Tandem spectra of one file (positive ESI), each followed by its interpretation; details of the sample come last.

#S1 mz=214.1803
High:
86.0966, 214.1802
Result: The ion is C12H24NO2+. Elutes at 2.1 min.
Peak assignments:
86.0966 C5H12N+
214.1802 precursor

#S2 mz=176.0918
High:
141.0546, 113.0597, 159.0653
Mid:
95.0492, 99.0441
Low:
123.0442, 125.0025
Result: Ion C7H14NO4+, likely [M+NH4]+ of C7H10O4; structure open. Elutes at 2.1 min.
Peak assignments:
95.0492 C6H7O+ (CH7NO3 lost)
99.0441 C5H7O2+ (C2H7NO2 lost)
113.0597 C6H9O2+ (CH5NO2 lost)
123.0442 C7H7O2+ (2 H2O + NH3 lost)
141.0546 C7H9O3+ (H2O + NH3 lost)
159.0653 C7H11O4+ (NH3 lost)

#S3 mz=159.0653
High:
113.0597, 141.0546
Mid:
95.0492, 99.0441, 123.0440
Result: The ion is C7H11O4+. Elutes at 2.1 min.
Peak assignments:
95.0492 C6H7O+ (CH2O2 + H2O lost)
99.0441 C5H7O2+ (C2H4O2 lost)
113.0597 C6H9O2+ (CH2O2 lost)
123.0440 C7H7O2+ (2 H2O lost)
141.0546 C7H9O3+ (H2O lost)

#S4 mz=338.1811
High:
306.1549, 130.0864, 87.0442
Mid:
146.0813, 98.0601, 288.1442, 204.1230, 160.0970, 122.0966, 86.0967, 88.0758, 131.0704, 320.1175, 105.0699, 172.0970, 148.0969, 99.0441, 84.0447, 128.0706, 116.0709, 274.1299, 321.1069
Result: Ion C14H28NO8+, likely [M+H]+ of C14H27NO8; structure open. Class: Organooxygen compounds. Elutes at 2.2 min.
Peak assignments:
84.0447 C4H6NO+
86.0967 C5H12N+
87.0442 C4H7O2+
88.0758 C4H10NO+
98.0601 C5H8NO+
99.0441 C5H7O2+
105.0699 C8H9+
116.0709 C5H10NO2+
122.0966 C8H12N+
128.0706 C6H10NO2+
130.0864 C6H12NO2+
131.0704 C6H11O3+
146.0813 C6H12NO3+
148.0969 C6H14NO3+
160.0970 C7H14NO3+
172.0970 C8H14NO3+
204.1230 C9H18NO4+
288.1442 C13H22NO6+ (CH6O2 lost)
306.1549 C13H24NO7+ (CH4O lost)

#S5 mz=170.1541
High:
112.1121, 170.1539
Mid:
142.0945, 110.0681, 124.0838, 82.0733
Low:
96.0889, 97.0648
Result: Ion C10H20NO+, likely [M+H]+ of C10H19NO; structure open. Elutes at 2.4 min.
Peak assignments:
97.0648 C6H9O+ (C4H11N lost)
112.1121 C7H14N+ (C3H6O lost)
170.1539 precursor

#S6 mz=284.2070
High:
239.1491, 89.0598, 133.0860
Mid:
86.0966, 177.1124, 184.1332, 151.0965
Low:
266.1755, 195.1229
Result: The ion is C12H30NO6+. Class: Organooxygen compounds. Elutes at 2.5 min.
Peak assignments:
89.0598 C4H9O2+
151.0965 C6H15O4+
184.1332 C10H18NO2+
195.1229 C8H19O5+ (C4H11NO lost)
239.1491 C10H23O6+ (C2H7N lost)

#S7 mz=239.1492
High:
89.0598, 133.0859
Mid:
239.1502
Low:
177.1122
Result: The ion is C10H23O6+. Class: Organooxygen compounds. Elutes at 2.5 min.
Peak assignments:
89.0598 C4H9O2+
177.1122 C8H17O4+ (C2H6O2 lost)
239.1502 precursor

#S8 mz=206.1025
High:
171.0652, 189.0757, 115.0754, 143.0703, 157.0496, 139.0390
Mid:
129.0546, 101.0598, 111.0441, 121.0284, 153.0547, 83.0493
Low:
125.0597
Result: Ion C8H16NO5+, likely [M+NH4]+ of C8H12O5; structure open. Elutes at 2.5 min.
Peak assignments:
83.0493 C5H7O+
101.0598 C5H9O2+
111.0441 C6H7O2+ (C2H9NO3 lost)
115.0754 C6H11O2+ (C2H5NO3 lost)
121.0284 C7H5O2+ (CH11NO3 lost)
129.0546 C6H9O3+ (C2H7NO2 lost)
139.0390 C7H7O3+ (CH9NO2 lost)
143.0703 C7H11O3+ (CH5NO2 lost)
153.0547 C8H9O3+ (2 H2O + NH3 lost)
157.0496 C7H9O4+ (CH7NO lost)
171.0652 C8H11O4+ (H2O + NH3 lost)
189.0757 C8H13O5+ (NH3 lost)
Possible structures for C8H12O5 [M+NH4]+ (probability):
0.30 7-methoxy-6,7-dioxoheptanoic acid, COC(=O)C(=O)CCCCC(=O)O
0.06 methyl 4-hydroxy-2,2-dimethyl-5-oxooxolane-3-carboxylate, COC(=O)C1C(O)C(=O)OC1(C)C
0.06 4-(3-methoxycarbonyloxiran-2-yl)butanoic acid, COC(=O)C1OC1CCCC(=O)O
0.58 something else

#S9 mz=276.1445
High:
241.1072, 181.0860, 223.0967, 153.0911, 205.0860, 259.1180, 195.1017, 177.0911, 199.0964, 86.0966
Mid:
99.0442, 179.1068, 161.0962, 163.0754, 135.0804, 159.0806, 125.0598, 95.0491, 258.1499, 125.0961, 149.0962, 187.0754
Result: The ion is C12H22NO6+. Elutes at 2.5 min.
Peak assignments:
95.0491 C6H7O+
99.0442 C5H7O2+
125.0961 C8H13O+
153.0911 C9H13O2+
159.0806 C11H11O+
161.0962 C11H13O+
163.0754 C10H11O2+
177.0911 C11H13O2+ (CH9NO4 lost)
179.1068 C11H15O2+ (CH7NO4 lost)
181.0860 C10H13O3+ (C2H9NO3 lost)
187.0754 C12H11O2+ (H11NO4 lost)
195.1017 C11H15O3+ (CH7NO3 lost)
199.0964 C10H15O4+ (C2H7NO2 lost)
205.0860 C12H13O3+ (H9NO3 lost)
223.0967 C12H15O4+ (2 H2O + NH3 lost)
241.1072 C12H17O5+ (H2O + NH3 lost)
259.1180 C12H19O6+ (NH3 lost)

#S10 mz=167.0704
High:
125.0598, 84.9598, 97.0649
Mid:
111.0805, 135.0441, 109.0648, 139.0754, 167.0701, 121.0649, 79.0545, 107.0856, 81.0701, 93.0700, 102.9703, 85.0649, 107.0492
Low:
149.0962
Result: The ion is C9H11O3+. Elutes at 2.6 min.
Peak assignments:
79.0545 C6H7+ (C3H4O3 lost)
81.0701 C6H9+ (C3H2O3 lost)
85.0649 C5H9O+ (C4H2O2 lost)
93.0700 C7H9+ (C2H2O3 lost)
97.0649 C6H9O+ (C3H2O2 lost)
107.0492 C7H7O+ (C2H4O2 lost)
109.0648 C7H9O+ (C2H2O2 lost)
111.0805 C7H11O+ (C2O2 lost)
135.0441 C8H7O2+ (CH4O lost)
139.0754 C8H11O2+ (CO lost)
167.0701 precursor

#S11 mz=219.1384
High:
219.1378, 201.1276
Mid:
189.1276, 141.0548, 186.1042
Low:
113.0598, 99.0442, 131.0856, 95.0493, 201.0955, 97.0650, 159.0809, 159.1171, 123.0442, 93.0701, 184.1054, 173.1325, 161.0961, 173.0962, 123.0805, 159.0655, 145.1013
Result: The ion is C14H19O2+. Elutes at 2.6 min.
Peak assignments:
93.0701 C7H9+
95.0493 C6H7O+
97.0650 C6H9O+
99.0442 C5H7O2+
113.0598 C6H9O2+
123.0442 C7H7O2+ (C7H12 lost)
131.0856 C10H11+ (C4H8O2 lost)
159.0809 C11H11O+ (C3H8O lost)
159.1171 C12H15+ (C2H4O2 lost)
161.0961 C11H13O+ (C3H6O lost)
173.0962 C12H13O+ (C2H6O lost)
173.1325 C13H17+ (CH2O2 lost)
186.1042 C13H14O+•
189.1276 C13H17O+ (CH2O lost)
201.1276 C14H17O+ (H2O lost)
219.1378 precursor
Possible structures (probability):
0.32 Pterosin B, Cc1cc2c(c(C)c1CCO)C(=O)C(C)C2 as [M+H]+
0.03 6-(2-hydroxyethyl)-2,5,7-trimethyl-3H-inden-4-ol, CC1=Cc2c(C)c(CCO)c(C)c(O)c2C1 as [M+H]+
0.03 Sterostrein L, CC1(C)C=C2C(=O)C=C(CCO)C(C)(O)C2C1 as [M+H-H2O]+
0.62 something else

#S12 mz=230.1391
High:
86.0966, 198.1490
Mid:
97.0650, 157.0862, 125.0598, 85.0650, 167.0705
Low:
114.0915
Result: The ion is C11H20NO4+. Elutes at 2.6 min.
Peak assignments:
85.0650 C5H9O+
97.0650 C6H9O+
157.0862 C8H13O3+ (C3H7NO lost)
167.0705 C9H11O3+ (C2H9NO lost)

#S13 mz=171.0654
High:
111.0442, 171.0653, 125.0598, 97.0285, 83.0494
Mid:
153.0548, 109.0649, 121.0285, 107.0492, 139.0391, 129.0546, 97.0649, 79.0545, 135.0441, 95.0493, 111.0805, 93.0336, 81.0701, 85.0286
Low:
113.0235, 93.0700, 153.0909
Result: Ion C8H11O4+, likely [M+H]+ of C8H10O4; structure open. Elutes at 2.7 min.
Peak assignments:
79.0545 C6H7+ (C2H4O4 lost)
81.0701 C6H9+ (C2H2O4 lost)
83.0494 C5H7O+ (C3H4O3 lost)
85.0286 C4H5O2+ (C4H6O2 lost)
93.0336 C6H5O+ (C2H6O3 lost)
93.0700 C7H9+ (CH2O4 lost)
95.0493 C6H7O+ (C2H4O3 lost)
97.0285 C5H5O2+ (C3H6O2 lost)
97.0649 C6H9O+ (C2H2O3 lost)
107.0492 C7H7O+ (CH2O2 + H2O lost)
109.0649 C7H9O+ (CH2O3 lost)
111.0442 C6H7O2+ (C2H4O2 lost)
113.0235 C5H5O3+ (C3H6O lost)
121.0285 C7H5O2+ (CH6O2 lost)
129.0546 C6H9O3+ (C2H2O lost)
135.0441 C8H7O2+ (2 H2O lost)
139.0391 C7H7O3+ (CH4O lost)
153.0548 C8H9O3+ (H2O lost)
171.0653 precursor

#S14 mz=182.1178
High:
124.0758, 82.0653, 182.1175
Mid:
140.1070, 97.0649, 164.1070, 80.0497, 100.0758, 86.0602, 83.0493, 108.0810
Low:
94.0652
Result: The ion is C10H16NO2+. Elutes at 2.7 min.
Peak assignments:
80.0497 C5H6N+
82.0653 C5H8N+
83.0493 C5H7O+ (C5H9NO lost)
86.0602 C4H8NO+ (C6H8O lost)
94.0652 C6H8N+ (C4H8O2 lost)
97.0649 C6H9O+ (C4H7NO lost)
100.0758 C5H10NO+ (C5H6O lost)
108.0810 C7H10N+ (C3H6O2 lost)
124.0758 C7H10NO+ (C3H6O lost)
140.1070 C8H14NO+ (C2H2O lost)
164.1070 C10H14NO+ (H2O lost)
182.1175 precursor

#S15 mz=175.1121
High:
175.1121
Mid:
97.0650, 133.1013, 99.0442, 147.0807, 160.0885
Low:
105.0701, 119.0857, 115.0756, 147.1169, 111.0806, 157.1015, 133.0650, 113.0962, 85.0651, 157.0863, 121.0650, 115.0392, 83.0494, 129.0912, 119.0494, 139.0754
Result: The ion is C12H15O+. Elutes at 2.8 min.
Peak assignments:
83.0494 C5H7O+ (C7H8 lost)
85.0651 C5H9O+ (C7H6 lost)
97.0650 C6H9O+ (C6H6 lost)
105.0701 C8H9+ (C4H6O lost)
111.0806 C7H11O+ (C5H4 lost)
119.0494 C8H7O+ (C4H8 lost)
119.0857 C9H11+ (C3H4O lost)
133.0650 C9H9O+ (C3H6 lost)
147.0807 C10H11O+ (C2H4 lost)
147.1169 C11H15+ (CO lost)
157.1015 C12H13+ (H2O lost)
160.0885 C11H12O+•
175.1121 precursor

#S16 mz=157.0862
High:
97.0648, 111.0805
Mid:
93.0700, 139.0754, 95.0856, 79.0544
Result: Ion C8H13O3+, likely [M+H]+ of C8H12O3; structure open. Elutes at 2.9 min.
Peak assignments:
79.0544 C6H7+ (C2H6O3 lost)
93.0700 C7H9+ (CH2O2 + H2O lost)
95.0856 C7H11+ (CH2O3 lost)
97.0648 C6H9O+ (C2H4O2 lost)
111.0805 C7H11O+ (CH2O2 lost)
139.0754 C8H11O2+ (H2O lost)
Possible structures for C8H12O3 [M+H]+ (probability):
0.12 4-(3-oxobutyl)oxolan-2-one, CC(=O)CCC1COC(=O)C1
0.07 5-(3-oxobutyl)oxolan-2-one, CC(=O)CCC1CCC(=O)O1
0.06 5,5-dimethyl-3,3a,6,6a-tetrahydrofuro[3,2-b]furan-2-one, CC1(C)CC2OC(=O)CC2O1
0.75 something else

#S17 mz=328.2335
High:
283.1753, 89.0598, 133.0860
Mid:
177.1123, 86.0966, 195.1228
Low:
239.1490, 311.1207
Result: Ion C14H34NO7+, likely [M+NH4]+ of C14H30O7; structure open. Class: Organooxygen compounds. Elutes at 3.0 min.
Peak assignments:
89.0598 C4H9O2+
177.1123 C8H17O4+
195.1228 C8H19O5+
239.1490 C10H23O6+ (C4H11NO lost)
283.1753 C12H27O7+ (C2H7N lost)

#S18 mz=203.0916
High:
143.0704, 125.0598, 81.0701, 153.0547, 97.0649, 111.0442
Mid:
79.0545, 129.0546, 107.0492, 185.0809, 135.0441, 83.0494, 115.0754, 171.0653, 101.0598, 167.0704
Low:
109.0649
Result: The ion is C9H15O5+. Elutes at 3.0 min.
Peak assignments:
79.0545 C6H7+
81.0701 C6H9+
83.0494 C5H7O+
97.0649 C6H9O+
101.0598 C5H9O2+
107.0492 C7H7O+ (C2H8O4 lost)
109.0649 C7H9O+ (C2H6O4 lost)
111.0442 C6H7O2+ (C3H8O3 lost)
115.0754 C6H11O2+ (C3H4O3 lost)
129.0546 C6H9O3+ (C3H6O2 lost)
135.0441 C8H7O2+ (CH8O3 lost)
143.0704 C7H11O3+ (C2H4O2 lost)
153.0547 C8H9O3+ (CH6O2 lost)
167.0704 C9H11O3+ (2 H2O lost)
171.0653 C8H11O4+ (CH4O lost)
185.0809 C9H13O4+ (H2O lost)

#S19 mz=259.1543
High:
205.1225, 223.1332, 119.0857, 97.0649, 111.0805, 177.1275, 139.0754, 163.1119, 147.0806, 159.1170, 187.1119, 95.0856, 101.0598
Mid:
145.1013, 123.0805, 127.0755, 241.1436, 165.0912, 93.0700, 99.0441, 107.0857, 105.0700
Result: The ion is C13H23O5+. Elutes at 3.0 min.
Peak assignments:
93.0700 C7H9+
95.0856 C7H11+
97.0649 C6H9O+
99.0441 C5H7O2+
101.0598 C5H9O2+
105.0700 C8H9+
107.0857 C8H11+
111.0805 C7H11O+
119.0857 C9H11+
127.0755 C7H11O2+
139.0754 C8H11O2+
147.0806 C10H11O+
159.1170 C12H15+
163.1119 C11H15O+ (C2H8O4 lost)
177.1275 C12H17O+ (CH6O4 lost)
187.1119 C13H15O+ (H8O4 lost)
205.1225 C13H17O2+ (3 H2O lost)
223.1332 C13H19O3+ (2 H2O lost)
241.1436 C13H21O4+ (H2O lost)

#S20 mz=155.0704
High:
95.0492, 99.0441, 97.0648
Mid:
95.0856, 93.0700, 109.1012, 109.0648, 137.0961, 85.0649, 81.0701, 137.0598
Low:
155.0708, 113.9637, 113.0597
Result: The ion is C8H11O3+. Elutes at 3.1 min.
Peak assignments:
81.0701 C6H9+ (C2H2O3 lost)
85.0649 C5H9O+ (C3H2O2 lost)
93.0700 C7H9+ (CH2O3 lost)
95.0492 C6H7O+ (C2H4O2 lost)
97.0648 C6H9O+ (C2H2O2 lost)
99.0441 C5H7O2+ (C3H4O lost)
109.0648 C7H9O+ (CH2O2 lost)
113.0597 C6H9O2+ (C2H2O lost)
137.0598 C8H9O2+ (H2O lost)
155.0708 precursor

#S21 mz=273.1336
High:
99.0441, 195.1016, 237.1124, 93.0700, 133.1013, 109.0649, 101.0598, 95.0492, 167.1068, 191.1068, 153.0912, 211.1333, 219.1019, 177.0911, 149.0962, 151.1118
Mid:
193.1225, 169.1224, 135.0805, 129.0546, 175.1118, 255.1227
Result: The ion is C13H21O6+. Elutes at 3.2 min.
Peak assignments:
93.0700 C7H9+
95.0492 C6H7O+
99.0441 C5H7O2+
101.0598 C5H9O2+
109.0649 C7H9O+
129.0546 C6H9O3+
151.1118 C10H15O+
153.0912 C9H13O2+
167.1068 C10H15O2+
169.1224 C10H17O2+
175.1118 C12H15O+ (CH6O5 lost)
177.0911 C11H13O2+ (C2H8O4 lost)
191.1068 C12H15O2+ (CH6O4 lost)
193.1225 C12H17O2+ (CH4O4 lost)
195.1016 C11H15O3+ (C2H6O3 lost)
211.1333 C12H19O3+ (CH2O3 lost)
219.1019 C13H15O3+ (3 H2O lost)
237.1124 C13H17O4+ (2 H2O lost)
255.1227 C13H19O5+ (H2O lost)

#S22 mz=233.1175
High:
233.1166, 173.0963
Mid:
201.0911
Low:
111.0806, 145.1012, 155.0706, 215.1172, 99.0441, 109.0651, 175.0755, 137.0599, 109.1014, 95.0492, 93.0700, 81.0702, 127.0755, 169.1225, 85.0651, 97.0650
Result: The ion is C14H17O3+. Elutes at 3.2 min.
Peak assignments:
81.0702 C6H9+
85.0651 C5H9O+
93.0700 C7H9+
95.0492 C6H7O+
97.0650 C6H9O+
99.0441 C5H7O2+
109.0651 C7H9O+
109.1014 C8H13+
111.0806 C7H11O+
127.0755 C7H11O2+
137.0599 C8H9O2+ (C6H8O lost)
155.0706 C8H11O3+ (C6H6 lost)
173.0963 C12H13O+ (C2H4O2 lost)
175.0755 C11H11O2+ (C3H6O lost)
201.0911 C13H13O2+ (CH4O lost)
233.1166 precursor

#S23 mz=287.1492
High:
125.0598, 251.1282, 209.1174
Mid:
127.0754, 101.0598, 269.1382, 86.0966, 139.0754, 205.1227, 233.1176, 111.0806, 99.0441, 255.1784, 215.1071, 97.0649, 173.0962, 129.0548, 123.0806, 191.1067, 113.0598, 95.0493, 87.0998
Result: The ion is best explained as C14H23O6+. Elutes at 3.2 min.
Peak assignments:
95.0493 C6H7O+
97.0649 C6H9O+
99.0441 C5H7O2+
101.0598 C5H9O2+
111.0806 C7H11O+
113.0598 C6H9O2+
127.0754 C7H11O2+
129.0548 C6H9O3+
139.0754 C8H11O2+
173.0962 C12H13O+
191.1067 C12H15O2+ (C2H8O4 lost)
205.1227 C13H17O2+ (CH6O4 lost)
209.1174 C12H17O3+ (C2H6O3 lost)
215.1071 C14H15O2+ (H8O4 lost)
233.1176 C14H17O3+ (3 H2O lost)
251.1282 C14H19O4+ (2 H2O lost)
269.1382 C14H21O5+ (H2O lost)

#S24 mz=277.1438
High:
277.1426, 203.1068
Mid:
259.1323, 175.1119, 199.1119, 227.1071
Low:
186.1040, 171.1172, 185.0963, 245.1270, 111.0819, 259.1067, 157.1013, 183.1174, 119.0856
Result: The ion is C16H21O4+. Elutes at 3.2 min.
Peak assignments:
119.0856 C9H11+
157.1013 C12H13+
171.1172 C13H15+
175.1119 C12H15O+
183.1174 C14H15+ (C2H6O4 lost)
185.0963 C13H13O+ (C3H8O3 lost)
199.1119 C14H15O+ (C2H6O3 lost)
203.1068 C13H15O2+ (C3H6O2 lost)
227.1071 C15H15O2+ (CH6O2 lost)
259.1323 C16H19O3+ (H2O lost)
277.1426 precursor

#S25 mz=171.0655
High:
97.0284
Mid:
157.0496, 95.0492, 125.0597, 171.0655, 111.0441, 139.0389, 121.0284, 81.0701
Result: The ion is C8H11O4+. Elutes at 3.3 min.
Peak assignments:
81.0701 C6H9+ (C2H2O4 lost)
95.0492 C6H7O+ (C2H4O3 lost)
97.0284 C5H5O2+ (C3H6O2 lost)
111.0441 C6H7O2+ (C2H4O2 lost)
121.0284 C7H5O2+ (CH6O2 lost)
139.0389 C7H7O3+ (CH4O lost)
157.0496 C7H9O4+ (CH2 lost)
171.0655 precursor

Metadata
Source given for the study: environmental samples
Instrument: Q Exactive
Preparation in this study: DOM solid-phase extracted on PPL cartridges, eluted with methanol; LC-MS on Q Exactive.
This injection: setting: water depth 150 m; extract: PPL solid-phase extraction, methanol; material: seawater dissolved organic matter (PPL extract)
Dataset: DOM - Patagonia Fjord
